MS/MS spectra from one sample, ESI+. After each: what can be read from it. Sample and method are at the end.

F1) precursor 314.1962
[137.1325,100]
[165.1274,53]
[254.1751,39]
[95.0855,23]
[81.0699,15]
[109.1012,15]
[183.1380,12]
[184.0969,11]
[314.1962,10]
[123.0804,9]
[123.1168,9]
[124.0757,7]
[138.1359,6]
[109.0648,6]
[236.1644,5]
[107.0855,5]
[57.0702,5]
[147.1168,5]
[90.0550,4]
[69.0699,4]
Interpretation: Main product ions: 254.1751 C14H24NO3+, 165.1274 C11H17O+, 137.1325 C10H17+. Likely formula C16H27NO5 ([M+H]+, ion C16H28NO5+). Confidence 0.95. Observed at 276 s.

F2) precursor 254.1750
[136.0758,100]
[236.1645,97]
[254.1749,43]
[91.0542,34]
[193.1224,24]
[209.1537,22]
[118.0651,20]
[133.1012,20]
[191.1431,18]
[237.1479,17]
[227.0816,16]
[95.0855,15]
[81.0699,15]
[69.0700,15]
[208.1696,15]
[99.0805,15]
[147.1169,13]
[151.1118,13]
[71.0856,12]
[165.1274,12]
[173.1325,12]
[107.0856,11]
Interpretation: Fragment formulas: 236.1645 C14H22NO2+, 193.1224 C12H17O2+, 136.0758 C8H10NO+, 91.0542 C7H7+. Composition C14H24NO3+; not identified further. Confidence 0.97. Observed at 274 s.

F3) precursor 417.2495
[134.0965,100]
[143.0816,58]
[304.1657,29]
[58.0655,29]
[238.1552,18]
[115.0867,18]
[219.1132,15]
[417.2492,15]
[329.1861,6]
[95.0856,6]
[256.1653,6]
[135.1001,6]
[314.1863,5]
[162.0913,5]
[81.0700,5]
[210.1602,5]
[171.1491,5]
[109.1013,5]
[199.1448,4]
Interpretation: Fragment formulas: 304.1657 C16H22N3O3+, 143.0816 C6H11N2O2+, 134.0965 C9H12N+. Likely formula C22H32N4O4 ([M+H]+, ion C22H33N4O4+). Class: Carboxylic acids and derivatives. Confidence 0.99. Observed at 278 s.
Candidates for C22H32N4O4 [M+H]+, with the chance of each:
  14% CC(C)CC1N=C(O)C(C)N(C)C(=O)CN=C(O)C(Cc2ccccc2)N(C)C1=O
  3% CC(C)CC1NC(=O)C(Cc2ccccc2)N(C)C(=O)CNC(=O)C(C)N(C)C1=O (in silico)
  83% not listed

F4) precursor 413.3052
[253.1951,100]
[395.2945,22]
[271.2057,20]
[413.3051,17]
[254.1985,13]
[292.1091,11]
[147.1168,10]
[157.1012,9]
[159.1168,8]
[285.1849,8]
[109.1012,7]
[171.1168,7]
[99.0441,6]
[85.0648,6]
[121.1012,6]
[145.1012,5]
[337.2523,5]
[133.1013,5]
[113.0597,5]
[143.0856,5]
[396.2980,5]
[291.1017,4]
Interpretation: Fragments: 395.2945 C27H39O2+, 271.2057 C19H27O+, 253.1951 C19H25+. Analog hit: diosgenin | CC1CCC2(OC1)OC1CC3C4CC=C5CC(O)CCC5(C)C4CCC3(C)C1C2C | [M+H-H2O]+ | delta +15.9949 | +O. That gives C27H41O3+. Treat the relationship as a lead only. Observed at 277 s.

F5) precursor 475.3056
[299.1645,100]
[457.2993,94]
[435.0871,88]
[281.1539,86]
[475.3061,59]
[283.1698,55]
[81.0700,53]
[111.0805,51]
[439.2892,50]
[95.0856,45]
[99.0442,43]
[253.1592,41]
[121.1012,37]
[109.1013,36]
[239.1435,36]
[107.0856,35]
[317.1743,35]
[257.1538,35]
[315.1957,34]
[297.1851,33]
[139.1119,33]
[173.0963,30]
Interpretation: Peaks explained: 299.1645 C19H23O3+, 283.1698 C19H23O2+, 81.0700 C6H9+. Composition C28H43O6+; not identified further. Class: Steroids and steroid derivatives. Confidence 0.96. Observed at 280 s.

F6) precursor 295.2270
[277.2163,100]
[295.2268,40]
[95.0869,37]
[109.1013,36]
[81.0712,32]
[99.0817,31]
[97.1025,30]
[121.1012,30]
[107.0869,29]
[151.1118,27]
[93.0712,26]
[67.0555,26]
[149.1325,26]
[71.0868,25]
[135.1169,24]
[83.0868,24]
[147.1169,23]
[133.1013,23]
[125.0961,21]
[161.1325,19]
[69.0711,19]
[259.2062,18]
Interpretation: Fragment formulas: 277.2163 C18H29O2+, 151.1118 C10H15O+, 109.1013 C8H13+. Composition C18H31O3+; not identified further. Confidence 1.00. Observed at 278 s.

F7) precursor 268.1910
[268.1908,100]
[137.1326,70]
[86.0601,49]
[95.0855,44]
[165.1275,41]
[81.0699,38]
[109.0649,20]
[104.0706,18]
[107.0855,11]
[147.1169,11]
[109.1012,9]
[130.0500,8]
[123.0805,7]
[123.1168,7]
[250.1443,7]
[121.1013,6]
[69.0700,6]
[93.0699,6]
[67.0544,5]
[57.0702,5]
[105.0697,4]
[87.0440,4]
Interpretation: Fragments: 137.1326 C10H17+, 95.0855 C7H11+, 86.0601 C4H8NO+. Composition C15H26NO3+; not identified further. Confidence 1.00. Observed at 274 s.

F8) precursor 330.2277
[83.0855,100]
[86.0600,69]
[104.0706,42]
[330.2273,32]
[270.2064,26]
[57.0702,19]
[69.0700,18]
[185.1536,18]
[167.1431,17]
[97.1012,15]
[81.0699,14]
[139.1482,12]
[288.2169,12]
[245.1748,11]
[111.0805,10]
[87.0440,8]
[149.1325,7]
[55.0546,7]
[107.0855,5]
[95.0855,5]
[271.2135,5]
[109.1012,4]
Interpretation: Main product ions: 86.0600 C4H8NO+, 83.0855 C6H11+. Composition C17H32NO5+; not identified further. Confidence 1.00. Observed at 279 s.

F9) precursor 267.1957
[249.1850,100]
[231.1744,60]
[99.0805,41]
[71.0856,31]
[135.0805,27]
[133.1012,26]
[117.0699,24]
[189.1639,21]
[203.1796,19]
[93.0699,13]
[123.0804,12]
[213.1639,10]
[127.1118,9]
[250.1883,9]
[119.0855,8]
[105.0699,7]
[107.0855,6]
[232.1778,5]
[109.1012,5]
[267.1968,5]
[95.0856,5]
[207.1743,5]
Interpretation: Fragments: 249.1850 C16H25O2+, 231.1744 C16H23O+, 99.0805 C6H11O+. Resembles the [M+H]+ spectrum of FA 18:2;O (m/z 297.2424); the precursor differs by -C2H6. Formula C16H26O3, [M+H]+. The link is tentative. Observed at 277 s.

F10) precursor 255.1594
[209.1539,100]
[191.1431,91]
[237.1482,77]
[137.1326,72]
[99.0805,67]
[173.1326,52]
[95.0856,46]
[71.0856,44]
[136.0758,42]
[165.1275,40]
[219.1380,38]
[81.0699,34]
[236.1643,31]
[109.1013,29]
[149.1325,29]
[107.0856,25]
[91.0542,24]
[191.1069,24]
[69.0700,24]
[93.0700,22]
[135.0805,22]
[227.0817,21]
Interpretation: Composition C14H23O4+; not identified further. Confidence 1.00. Observed at 276 s.

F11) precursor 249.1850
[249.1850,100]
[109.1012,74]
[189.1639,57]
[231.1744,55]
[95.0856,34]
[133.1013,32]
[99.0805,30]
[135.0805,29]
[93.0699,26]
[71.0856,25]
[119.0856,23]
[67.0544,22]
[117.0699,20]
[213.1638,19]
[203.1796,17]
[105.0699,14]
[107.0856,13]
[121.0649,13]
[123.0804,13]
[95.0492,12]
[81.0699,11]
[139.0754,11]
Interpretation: Fragments: 189.1639 C14H21+, 109.1012 C8H13+. Composition C16H25O2+; not identified further. Confidence 1.00. Possibly an in-source product of F9. Observed at 276 s.

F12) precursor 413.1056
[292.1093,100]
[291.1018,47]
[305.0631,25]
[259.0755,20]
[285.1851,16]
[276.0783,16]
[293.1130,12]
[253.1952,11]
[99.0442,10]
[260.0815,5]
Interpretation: No annotation. Observed at 280 s.

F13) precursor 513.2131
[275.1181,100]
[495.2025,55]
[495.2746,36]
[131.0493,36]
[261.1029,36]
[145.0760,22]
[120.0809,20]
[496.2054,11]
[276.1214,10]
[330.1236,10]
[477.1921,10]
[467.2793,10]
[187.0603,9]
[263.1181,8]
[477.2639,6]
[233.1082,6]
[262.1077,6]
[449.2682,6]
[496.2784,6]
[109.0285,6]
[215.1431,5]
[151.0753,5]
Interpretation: Peaks explained: 495.2025 C29H27N4O4+, 275.1181 C18H15N2O+, 261.1029 C17H13N2O+, 145.0760 C9H9N2+, 131.0493 C9H7O+, 120.0809 C8H10N+. Likely formula C29H28N4O5 ([M+H]+, ion C29H29N4O5+). Class: Carboxylic acids and derivatives. Confidence 0.95. Observed at 275 s.

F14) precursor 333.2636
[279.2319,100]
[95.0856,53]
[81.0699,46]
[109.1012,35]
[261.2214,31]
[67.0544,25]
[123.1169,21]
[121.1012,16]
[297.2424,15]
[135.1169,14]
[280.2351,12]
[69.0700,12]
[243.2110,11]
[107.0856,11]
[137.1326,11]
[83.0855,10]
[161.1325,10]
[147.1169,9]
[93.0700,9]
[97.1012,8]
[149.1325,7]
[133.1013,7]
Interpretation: Main product ions: 279.2319 C18H31O2+, 109.1012 C8H13+, 95.0856 C7H11+, 81.0699 C6H9+. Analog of 13,14-dihydro Prostaglandin F1-alpha (CCCCCC(O)CCC1C(O)CC(O)C1CCCCCCC(=O)O); mass difference -26.0157, -C2H2. Likely C18H36O5, observed as [M+H]+. Likely change: C2H2 fewer. The scaffold is a hypothesis. Observed at 274 s.

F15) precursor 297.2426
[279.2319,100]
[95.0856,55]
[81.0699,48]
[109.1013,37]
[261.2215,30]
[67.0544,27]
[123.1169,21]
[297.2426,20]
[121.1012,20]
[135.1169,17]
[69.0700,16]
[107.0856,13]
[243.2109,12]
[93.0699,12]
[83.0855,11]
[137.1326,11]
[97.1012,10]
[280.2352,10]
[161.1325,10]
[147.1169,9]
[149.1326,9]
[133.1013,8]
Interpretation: Peaks explained: 279.2319 C18H31O2+, 109.1013 C8H13+, 95.0856 C7H11+, 81.0699 C6H9+. Composition C18H33O3+; not identified further. Confidence 1.00. Observed at 274 s.

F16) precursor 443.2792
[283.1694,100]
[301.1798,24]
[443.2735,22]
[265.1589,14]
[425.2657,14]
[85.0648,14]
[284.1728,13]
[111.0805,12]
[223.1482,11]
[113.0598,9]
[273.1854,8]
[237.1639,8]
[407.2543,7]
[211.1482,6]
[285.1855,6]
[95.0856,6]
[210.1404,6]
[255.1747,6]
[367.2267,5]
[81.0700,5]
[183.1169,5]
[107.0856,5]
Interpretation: Peaks explained: 301.1798 C19H25O3+, 283.1694 C19H23O2+, 265.1589 C19H21O+. Composition C27H39O5+; not identified further. Class: Steroids and steroid derivatives. Confidence 1.00. Observed at 275 s.

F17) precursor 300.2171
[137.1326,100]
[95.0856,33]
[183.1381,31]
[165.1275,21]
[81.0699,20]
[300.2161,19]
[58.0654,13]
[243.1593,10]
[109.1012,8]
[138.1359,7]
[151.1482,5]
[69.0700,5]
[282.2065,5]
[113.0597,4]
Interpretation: Peaks explained: 137.1326 C10H17+, 95.0856 C7H11+. Composition C16H30NO4+; not identified further. Confidence 0.99. Observed at 279 s.

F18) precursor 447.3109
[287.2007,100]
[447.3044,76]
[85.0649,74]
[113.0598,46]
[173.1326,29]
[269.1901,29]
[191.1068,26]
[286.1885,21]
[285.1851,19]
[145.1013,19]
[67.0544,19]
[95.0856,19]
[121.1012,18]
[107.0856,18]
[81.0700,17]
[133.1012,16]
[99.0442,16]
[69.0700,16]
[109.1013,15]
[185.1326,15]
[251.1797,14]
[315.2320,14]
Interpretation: No confident match or formula. Observed at 278 s.

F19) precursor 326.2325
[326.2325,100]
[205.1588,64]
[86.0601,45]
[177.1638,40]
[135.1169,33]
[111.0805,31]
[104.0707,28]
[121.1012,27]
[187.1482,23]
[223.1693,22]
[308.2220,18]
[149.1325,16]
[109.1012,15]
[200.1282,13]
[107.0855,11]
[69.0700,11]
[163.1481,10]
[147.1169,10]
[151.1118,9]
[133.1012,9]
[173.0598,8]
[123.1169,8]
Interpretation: Peaks explained: 205.1588 C14H21O+, 86.0601 C4H8NO+. Composition C18H32NO4+; not identified further. Confidence 1.00. Observed at 275 s.

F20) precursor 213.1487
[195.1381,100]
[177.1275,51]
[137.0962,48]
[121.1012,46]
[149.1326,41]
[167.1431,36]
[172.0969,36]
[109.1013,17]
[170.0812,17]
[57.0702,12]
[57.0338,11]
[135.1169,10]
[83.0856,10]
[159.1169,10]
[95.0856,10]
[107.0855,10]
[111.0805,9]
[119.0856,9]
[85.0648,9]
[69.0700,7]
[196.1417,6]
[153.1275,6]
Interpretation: Peaks explained: 195.1381 C12H19O2+, 177.1275 C12H17O+, 149.1326 C11H17+, 137.0962 C9H13O+. Likely formula C12H20O3 ([M+H]+, ion C12H21O3+). Confidence 0.91. Observed at 274 s.

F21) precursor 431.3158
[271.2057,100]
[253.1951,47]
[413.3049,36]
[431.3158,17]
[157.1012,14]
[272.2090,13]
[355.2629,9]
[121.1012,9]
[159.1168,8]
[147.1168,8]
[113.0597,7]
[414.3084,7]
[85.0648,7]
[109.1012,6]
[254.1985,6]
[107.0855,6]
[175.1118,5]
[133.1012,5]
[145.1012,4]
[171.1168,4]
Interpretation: Assigned ions: 413.3049 C27H41O3+, 355.2629 C24H35O2+, 271.2057 C19H27O+, 253.1951 C19H25+, 159.1168 C12H15+, 157.1012 C12H13+. Composition C27H43O4+; not identified further. Class: Steroids and steroid derivatives. Confidence 1.00. Observed at 277 s.

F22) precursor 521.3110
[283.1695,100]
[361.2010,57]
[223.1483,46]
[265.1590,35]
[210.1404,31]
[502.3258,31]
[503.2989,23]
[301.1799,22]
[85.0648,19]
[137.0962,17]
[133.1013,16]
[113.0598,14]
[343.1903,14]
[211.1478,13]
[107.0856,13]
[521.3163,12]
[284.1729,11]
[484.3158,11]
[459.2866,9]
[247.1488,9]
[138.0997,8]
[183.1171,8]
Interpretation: Peaks explained: 503.2989 C29H43O7+, 361.2010 C21H29O5+, 301.1799 C19H25O3+, 283.1695 C19H23O2+, 265.1590 C19H21O+, 223.1483 C17H19+. Composition C29H45O8+; not identified further. Confidence 0.99. Observed at 275 s.

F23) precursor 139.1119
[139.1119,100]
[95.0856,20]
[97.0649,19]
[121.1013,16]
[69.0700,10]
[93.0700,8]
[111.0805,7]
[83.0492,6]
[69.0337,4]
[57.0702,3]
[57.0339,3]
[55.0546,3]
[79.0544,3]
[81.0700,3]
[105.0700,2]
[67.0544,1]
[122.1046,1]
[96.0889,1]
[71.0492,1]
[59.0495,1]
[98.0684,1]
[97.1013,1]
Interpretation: Main product ions: 97.0649 C6H9O+, 95.0856 C7H11+. Composition C9H15O+; not identified further. Confidence 1.00. Observed at 280 s.

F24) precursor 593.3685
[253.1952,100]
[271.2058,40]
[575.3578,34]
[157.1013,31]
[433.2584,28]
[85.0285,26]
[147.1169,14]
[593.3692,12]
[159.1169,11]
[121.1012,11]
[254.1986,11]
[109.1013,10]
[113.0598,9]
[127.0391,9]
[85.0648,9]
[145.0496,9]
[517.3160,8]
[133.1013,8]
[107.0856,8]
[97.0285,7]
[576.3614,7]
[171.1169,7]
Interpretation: Fragments: 271.2058 C19H27O+, 253.1952 C19H25+. Composition C33H53O9+; not identified further. Class: Steroids and steroid derivatives. Confidence 1.00. Observed at 278 s.

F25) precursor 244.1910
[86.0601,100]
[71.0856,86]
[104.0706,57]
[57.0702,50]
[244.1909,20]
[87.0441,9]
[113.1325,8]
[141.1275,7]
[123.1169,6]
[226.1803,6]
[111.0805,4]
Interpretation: Fragment formulas: 86.0601 C4H8NO+, 71.0856 C5H11+. Likely formula C13H25NO3 ([M+H]+, ion C13H26NO3+). Class: Carboxylic acids and derivatives. Confidence 0.95. Observed at 274 s.
Candidates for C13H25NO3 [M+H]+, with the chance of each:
  13% C9:0 GABA, CCCCCCCCC(=O)NCCCC(=O)O (in silico)
  87% not listed

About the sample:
Organism or sample type: Alternaria
Mass spectrometer: Q Exactive
Material: fungal culture extract
Method: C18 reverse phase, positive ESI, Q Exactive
Time: 3 weeks
Extract: ethyl acetate
Dataset: Chemical and Genetic Fungal Diversity
Keywords: LCMS, ALTERNARIA
Accession: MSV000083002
